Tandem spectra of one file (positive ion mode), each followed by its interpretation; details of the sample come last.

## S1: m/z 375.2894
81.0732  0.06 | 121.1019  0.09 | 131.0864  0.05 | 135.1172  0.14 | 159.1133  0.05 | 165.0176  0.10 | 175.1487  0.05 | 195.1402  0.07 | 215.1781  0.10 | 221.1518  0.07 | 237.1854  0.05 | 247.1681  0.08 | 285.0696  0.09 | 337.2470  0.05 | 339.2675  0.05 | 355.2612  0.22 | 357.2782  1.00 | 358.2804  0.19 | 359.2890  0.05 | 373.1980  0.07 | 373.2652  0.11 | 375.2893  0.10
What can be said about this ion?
Ion formula C24H39O3+; adduct and structure open. Likely class: Steroids and steroid derivatives. Confidence 1.00. Eluted at 336 s.
Peak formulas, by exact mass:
  121.1019 C9H13+
  131.0864 C10H11+
  135.1172 C10H15+
  175.1487 C13H19+
  215.1781 C16H23+
  237.1854 C15H25O2+
  247.1681 C16H23O2+
  339.2675 C24H35O+
  357.2782 C24H37O2+
  375.2893 C24H39O3+ (precursor)

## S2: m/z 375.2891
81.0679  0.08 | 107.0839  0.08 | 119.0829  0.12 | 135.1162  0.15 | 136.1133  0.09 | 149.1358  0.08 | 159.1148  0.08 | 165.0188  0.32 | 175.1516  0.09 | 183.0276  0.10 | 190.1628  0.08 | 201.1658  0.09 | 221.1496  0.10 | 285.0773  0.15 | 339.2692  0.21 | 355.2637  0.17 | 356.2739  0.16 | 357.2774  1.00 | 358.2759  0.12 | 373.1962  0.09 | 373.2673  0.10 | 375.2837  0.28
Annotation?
Ion formula C24H39O3+; adduct and structure open. Likely class: Steroids and steroid derivatives. Confidence 1.00. Eluted at 333 s.
Peak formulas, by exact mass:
  135.1162 C10H15+
  339.2692 C24H35O+
  357.2774 C24H37O2+

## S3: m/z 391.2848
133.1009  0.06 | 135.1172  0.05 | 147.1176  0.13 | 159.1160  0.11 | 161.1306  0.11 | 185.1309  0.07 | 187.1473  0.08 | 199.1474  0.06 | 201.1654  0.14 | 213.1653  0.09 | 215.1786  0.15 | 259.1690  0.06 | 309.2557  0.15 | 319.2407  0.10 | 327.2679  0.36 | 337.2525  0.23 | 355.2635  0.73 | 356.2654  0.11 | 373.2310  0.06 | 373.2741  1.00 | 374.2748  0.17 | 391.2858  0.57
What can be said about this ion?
Ion formula C24H39O4+; adduct and structure open. Likely class: Steroids and steroid derivatives. Confidence 1.00. Eluted at 338 s.
Peak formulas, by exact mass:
  133.1009 C10H13+
  135.1172 C10H15+
  147.1176 C11H15+
  159.1160 C12H15+
  187.1473 C14H19+
  199.1474 C15H19+
  201.1654 C15H21+
  213.1653 C16H21+
  215.1786 C16H23+
  259.1690 C17H23O2+
  309.2557 C23H33+
  319.2407 C24H31+
  327.2679 C23H35O+
  337.2525 C24H33O+
  355.2635 C24H35O2+
  373.2741 C24H37O3+
  391.2858 C24H39O4+ (precursor)

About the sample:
Source: Mus musculus
Mass spectrometer: Bruker impact HD (Q-TOF)
This injection: time: embryonic day 17.5; material: cecum
Title: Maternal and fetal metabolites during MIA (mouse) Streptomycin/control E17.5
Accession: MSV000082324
